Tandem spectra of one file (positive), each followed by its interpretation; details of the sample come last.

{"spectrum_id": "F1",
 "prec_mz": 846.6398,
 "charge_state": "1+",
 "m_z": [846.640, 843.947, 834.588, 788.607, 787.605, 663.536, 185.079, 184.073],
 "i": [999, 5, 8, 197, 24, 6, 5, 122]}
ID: ether phosphatidylcholine; PC O-42:7; C50H88NO7P; [M+H]+. Observed at 422 s.
Fragment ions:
846.640: C50H89NO7P+ (precursor)
788.607: C48H85O6P+•
184.073: C5H15NO4P+

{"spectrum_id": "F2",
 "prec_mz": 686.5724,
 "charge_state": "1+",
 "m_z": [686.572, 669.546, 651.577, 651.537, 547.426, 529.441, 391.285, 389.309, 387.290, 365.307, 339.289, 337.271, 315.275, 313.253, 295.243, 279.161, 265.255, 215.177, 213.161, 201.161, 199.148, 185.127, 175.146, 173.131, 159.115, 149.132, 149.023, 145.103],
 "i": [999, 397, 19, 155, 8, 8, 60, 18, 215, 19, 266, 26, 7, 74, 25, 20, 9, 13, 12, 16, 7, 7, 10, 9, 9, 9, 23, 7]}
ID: Level 3: DG 18:1_22:5 | C43H72O5 | [M+NH4]+. Double-bond positions are not determined. Observed at 459 s.
Fragment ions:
686.572: C43H76NO5+ (precursor)
669.546: C43H73O5+ (NH3 lost)
651.537: C43H71O4+ (H2O + NH3 lost)
391.285: C24H39O4+
387.290: C25H39O3+
339.289: C21H39O3+
313.253: C22H33O+
295.243: C22H31+
149.023: C8H5O3+

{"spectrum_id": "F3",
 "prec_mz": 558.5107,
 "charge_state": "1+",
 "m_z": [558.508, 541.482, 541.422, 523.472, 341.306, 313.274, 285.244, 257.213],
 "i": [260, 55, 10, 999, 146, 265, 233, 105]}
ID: [M+NH4]+ of DG 30:0, C33H64O5 (rule-based lipid annotation). Sum composition; the individual chains are not resolved. Observed at 441 s.
Fragment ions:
558.508: C33H68NO5+ (precursor)
541.482: C33H65O5+ (NH3 lost)
523.472: C33H63O4+ (H2O + NH3 lost)
341.306: C21H41O3+
313.274: C19H37O3+
285.244: C17H33O3+
257.213: C18H27N+•

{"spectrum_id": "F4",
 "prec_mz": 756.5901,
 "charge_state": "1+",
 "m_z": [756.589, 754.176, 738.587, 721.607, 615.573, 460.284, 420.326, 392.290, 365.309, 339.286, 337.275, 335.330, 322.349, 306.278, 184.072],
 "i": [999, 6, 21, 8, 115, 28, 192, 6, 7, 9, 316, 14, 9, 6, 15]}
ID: C43H83NO7P+; most likely C43H82NO7P as [M+H]+. No structure assigned. Class: Glycerophospholipids. Observed at 472 s.
Fragment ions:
756.589: C43H83NO7P+ (precursor)
615.573: C41H75O3+
460.284: C23H43NO6P+
420.326: C22H47NO4P+
337.275: C21H37O3+
335.330: C23H43O+

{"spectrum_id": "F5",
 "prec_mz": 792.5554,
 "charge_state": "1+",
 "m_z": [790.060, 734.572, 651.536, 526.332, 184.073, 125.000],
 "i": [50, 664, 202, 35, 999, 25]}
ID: The ion is C45H79NO8P+. Observed at 394 s.
Fragment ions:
651.536: C43H71O4+
184.073: C5H15NO4P+

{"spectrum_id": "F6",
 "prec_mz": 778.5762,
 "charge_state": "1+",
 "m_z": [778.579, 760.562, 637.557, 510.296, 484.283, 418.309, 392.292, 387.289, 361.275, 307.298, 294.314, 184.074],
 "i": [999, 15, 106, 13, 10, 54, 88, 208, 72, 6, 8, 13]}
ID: The ion is C45H81NO7P+. Class: Glycerophospholipids. Observed at 442 s.
Fragment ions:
778.579: C45H81NO7P+ (precursor)
760.562: C45H79NO6P+ (H2O lost)
637.557: C43H73O3+
510.296: C27H45NO6P+
484.283: C25H43NO6P+
392.292: C20H43NO4P+
387.289: C25H39O3+
361.275: C23H37O3+
184.074: C5H15NO4P+

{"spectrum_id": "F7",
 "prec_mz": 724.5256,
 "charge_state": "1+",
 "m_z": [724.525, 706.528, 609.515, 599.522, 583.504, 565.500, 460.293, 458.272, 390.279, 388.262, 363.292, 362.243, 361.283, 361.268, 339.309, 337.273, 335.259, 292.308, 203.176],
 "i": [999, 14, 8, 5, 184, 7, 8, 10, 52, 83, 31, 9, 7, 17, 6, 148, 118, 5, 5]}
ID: C41H75NO7P+; most likely C41H74NO7P as [M+H]+. No structure assigned. Class: Glycerophospholipids. Observed at 385 s.
Fragment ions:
724.525: C41H75NO7P+ (precursor)
565.500: C39H65O2+
363.292: C26H37N+•
337.273: C21H37O3+
335.259: C21H35O3+

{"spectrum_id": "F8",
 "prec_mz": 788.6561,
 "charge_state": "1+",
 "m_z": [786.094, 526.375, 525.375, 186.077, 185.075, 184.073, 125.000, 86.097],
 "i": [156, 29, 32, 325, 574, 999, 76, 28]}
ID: [M+H]+ of PC O-37:1, C45H90NO7P (rule-based lipid annotation). Observed at 411 s.
Fragment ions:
184.073: C5H15NO4P+
125.000: C2H6O4P+

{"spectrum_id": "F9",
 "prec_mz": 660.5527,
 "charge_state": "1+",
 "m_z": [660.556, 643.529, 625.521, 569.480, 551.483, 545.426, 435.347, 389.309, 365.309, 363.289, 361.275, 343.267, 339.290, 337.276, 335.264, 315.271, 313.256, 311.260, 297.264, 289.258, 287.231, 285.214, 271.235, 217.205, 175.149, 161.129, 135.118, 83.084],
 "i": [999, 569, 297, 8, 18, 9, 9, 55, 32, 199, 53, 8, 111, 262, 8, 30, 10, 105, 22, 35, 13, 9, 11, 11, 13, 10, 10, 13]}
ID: The ion is C41H74NO5+. Observed at 447 s.
Fragment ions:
660.556: C41H74NO5+ (precursor)
643.529: C41H71O5+ (NH3 lost)
625.521: C41H69O4+ (H2O + NH3 lost)
363.289: C23H39O3+
361.275: C23H37O3+
339.290: C21H39O3+
337.276: C24H35N+•
311.260: C19H35O3+

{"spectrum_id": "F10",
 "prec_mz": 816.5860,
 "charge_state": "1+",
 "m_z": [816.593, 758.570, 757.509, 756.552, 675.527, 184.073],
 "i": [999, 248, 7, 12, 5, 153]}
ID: Level 3: PC O-40:8 | C48H82NO7P | [M+H]+. Observed at 395 s.
Fragment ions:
816.593: C48H83NO7P+ (precursor)
184.073: C5H15NO4P+

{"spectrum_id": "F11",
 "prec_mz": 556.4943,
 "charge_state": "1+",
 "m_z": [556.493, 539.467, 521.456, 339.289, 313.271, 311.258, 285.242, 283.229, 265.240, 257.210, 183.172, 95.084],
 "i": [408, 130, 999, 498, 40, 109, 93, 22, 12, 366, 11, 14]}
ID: Level 3: DG 12:0_18:1 | C33H62O5 | [M+NH4]+. Chain lengths come from the fragments; sn-positions and double-bond positions are open. Observed at 411 s.
Fragment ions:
556.493: C33H66NO5+ (precursor)
539.467: C33H63O5+ (NH3 lost)
521.456: C33H61O4+ (H2O + NH3 lost)
339.289: C21H39O3+
311.258: C19H35O3+
285.242: C17H33O3+
257.210: C15H29O3+

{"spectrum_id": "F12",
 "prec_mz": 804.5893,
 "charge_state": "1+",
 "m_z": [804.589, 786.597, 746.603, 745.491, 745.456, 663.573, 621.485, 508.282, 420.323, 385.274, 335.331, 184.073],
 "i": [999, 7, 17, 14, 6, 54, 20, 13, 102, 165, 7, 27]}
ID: The ion is C47H83NO7P+. Observed at 464 s.
Fragment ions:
804.589: C47H83NO7P+ (precursor)
663.573: C45H75O3+
508.282: C27H43NO6P+
420.323: C22H47NO4P+
385.274: C25H37O3+
335.331: C23H43O+
184.073: C5H15NO4P+

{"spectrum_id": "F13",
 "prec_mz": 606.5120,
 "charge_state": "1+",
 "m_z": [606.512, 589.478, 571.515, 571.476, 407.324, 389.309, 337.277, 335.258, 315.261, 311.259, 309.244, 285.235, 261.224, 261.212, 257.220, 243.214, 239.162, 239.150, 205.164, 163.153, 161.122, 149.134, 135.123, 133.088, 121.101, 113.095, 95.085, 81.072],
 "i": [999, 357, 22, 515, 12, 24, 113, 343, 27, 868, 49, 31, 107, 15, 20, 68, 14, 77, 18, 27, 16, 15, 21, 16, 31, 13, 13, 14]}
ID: DG 16:1_18:3, C37H64O5, [M+NH4]+; diacylglycerol by its class-specific fragments. Double-bond positions are not determined. Observed at 408 s.
Fragment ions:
606.512: C37H68NO5+ (precursor)
335.258: C21H35O3+
311.259: C19H35O3+

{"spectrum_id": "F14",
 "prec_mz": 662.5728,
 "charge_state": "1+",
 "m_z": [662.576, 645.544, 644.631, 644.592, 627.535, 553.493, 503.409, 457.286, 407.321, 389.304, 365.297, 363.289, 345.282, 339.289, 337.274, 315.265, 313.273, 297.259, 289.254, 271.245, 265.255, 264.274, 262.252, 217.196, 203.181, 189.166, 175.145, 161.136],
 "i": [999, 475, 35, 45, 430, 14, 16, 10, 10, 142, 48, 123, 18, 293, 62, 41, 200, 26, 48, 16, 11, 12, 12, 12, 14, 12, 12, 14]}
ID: Lipid: DG 38:4 (C41H72O5, [M+NH4]+). Only the total of carbons and double bonds is known. Observed at 472 s.
Fragment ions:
662.576: C41H76NO5+ (precursor)
645.544: C41H73O5+ (NH3 lost)
627.535: C41H71O4+ (H2O + NH3 lost)
389.304: C25H41O3+
363.289: C23H39O3+
339.289: C21H39O3+
337.274: C21H37O3+
313.273: C19H37O3+
297.259: C22H33+
289.254: C20H33O+

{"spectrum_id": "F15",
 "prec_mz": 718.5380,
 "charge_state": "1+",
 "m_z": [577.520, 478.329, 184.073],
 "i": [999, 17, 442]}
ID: The ion is C39H77NO8P+. Class: Glycerophospholipids. Observed at 411 s.
Fragment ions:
577.520: C37H69O4+
184.073: C5H15NO4P+

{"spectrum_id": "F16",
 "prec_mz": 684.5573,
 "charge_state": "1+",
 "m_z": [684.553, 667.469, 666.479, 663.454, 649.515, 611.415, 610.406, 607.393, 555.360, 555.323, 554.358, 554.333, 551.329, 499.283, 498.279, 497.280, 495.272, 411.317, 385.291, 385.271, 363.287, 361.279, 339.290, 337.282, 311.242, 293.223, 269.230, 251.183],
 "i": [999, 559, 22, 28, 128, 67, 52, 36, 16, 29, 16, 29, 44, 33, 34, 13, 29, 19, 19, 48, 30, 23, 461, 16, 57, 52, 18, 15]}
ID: Level 3: DG 18:1_22:6 | C43H70O5 | [M+NH4]+. Observed at 452 s.
Fragment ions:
684.553: C43H74NO5+ (precursor)
339.290: C21H39O3+

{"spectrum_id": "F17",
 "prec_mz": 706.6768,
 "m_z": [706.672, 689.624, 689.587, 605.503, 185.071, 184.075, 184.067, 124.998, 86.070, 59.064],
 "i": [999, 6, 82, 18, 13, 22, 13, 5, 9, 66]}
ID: Not annotated. Observed at 488 s.

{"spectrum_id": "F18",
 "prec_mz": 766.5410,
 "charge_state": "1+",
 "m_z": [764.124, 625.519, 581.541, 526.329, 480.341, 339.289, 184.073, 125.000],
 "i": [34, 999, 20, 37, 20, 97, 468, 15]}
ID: The ion is C43H77NO8P+. Observed at 388 s.
Fragment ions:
625.519: C41H69O4+
339.289: C21H39O3+
184.073: C5H15NO4P+

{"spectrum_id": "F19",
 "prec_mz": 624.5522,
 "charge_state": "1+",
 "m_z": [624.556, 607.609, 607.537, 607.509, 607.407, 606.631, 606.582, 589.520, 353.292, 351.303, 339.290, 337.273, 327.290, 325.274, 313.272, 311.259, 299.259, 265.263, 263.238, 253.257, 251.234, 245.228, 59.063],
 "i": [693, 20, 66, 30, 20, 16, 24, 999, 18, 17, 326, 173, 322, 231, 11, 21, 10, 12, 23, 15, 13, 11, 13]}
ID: C38H74NO5+; most likely C38H70O5 as [M+NH4]+. No structure assigned. Class: Glycerolipids. Observed at 470 s.
Fragment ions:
624.556: C38H74NO5+ (precursor)
589.520: C38H69O4+ (H2O + NH3 lost)
339.290: C21H39O3+
337.273: C21H37O3+
327.290: C20H39O3+
325.274: C20H37O3+

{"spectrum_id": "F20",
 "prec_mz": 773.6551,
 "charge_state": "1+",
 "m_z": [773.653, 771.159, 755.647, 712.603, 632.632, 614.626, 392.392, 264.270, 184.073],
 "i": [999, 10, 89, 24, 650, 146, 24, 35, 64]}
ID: The ion is C44H90N2O6P+. Observed at 497 s.
Fragment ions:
773.653: C44H90N2O6P+ (precursor)
755.647: C44H88N2O5P+ (H2O lost)
632.632: C42H82NO2+
614.626: C42H80NO+
264.270: C18H34N+
184.073: C5H15NO4P+

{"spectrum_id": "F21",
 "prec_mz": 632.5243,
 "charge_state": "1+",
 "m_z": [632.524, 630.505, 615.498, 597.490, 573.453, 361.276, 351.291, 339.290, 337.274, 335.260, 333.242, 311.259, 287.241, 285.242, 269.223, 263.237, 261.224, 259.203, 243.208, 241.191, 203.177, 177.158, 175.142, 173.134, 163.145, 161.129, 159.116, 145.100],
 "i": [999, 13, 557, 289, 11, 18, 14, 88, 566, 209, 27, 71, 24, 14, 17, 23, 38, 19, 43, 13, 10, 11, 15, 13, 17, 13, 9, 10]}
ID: The ion is C39H70NO5+. Class: Glycerolipids. Observed at 418 s.
Fragment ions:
632.524: C39H70NO5+ (precursor)
615.498: C39H67O5+ (NH3 lost)
597.490: C39H65O4+ (H2O + NH3 lost)
339.290: C21H39O3+
337.274: C21H37O3+
333.242: C21H33O3+
311.259: C19H35O3+
263.237: C18H31O+

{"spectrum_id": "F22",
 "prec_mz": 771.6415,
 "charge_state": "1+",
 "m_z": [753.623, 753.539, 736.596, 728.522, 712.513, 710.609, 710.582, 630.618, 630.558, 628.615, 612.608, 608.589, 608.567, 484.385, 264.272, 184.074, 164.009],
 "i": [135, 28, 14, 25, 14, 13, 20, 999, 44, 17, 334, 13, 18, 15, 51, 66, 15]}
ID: The ion is C44H88N2O6P+. Observed at 468 s.
Fragment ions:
753.623: C44H86N2O5P+ (H2O lost)
630.618: C42H80NO2+
630.558: C37H77NO4P+
612.608: C42H78NO+
184.074: C5H15NO4P+

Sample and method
Source: Homo sapiens
Material: plasma
Neuropathy: absent
Clinical group: diabetic
Method: reversed-phase LC-MS positive mode QTOF
Title: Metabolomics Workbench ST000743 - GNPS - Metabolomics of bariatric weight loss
Keywords: Metabolomics Workbench, ST000743, MS analysis
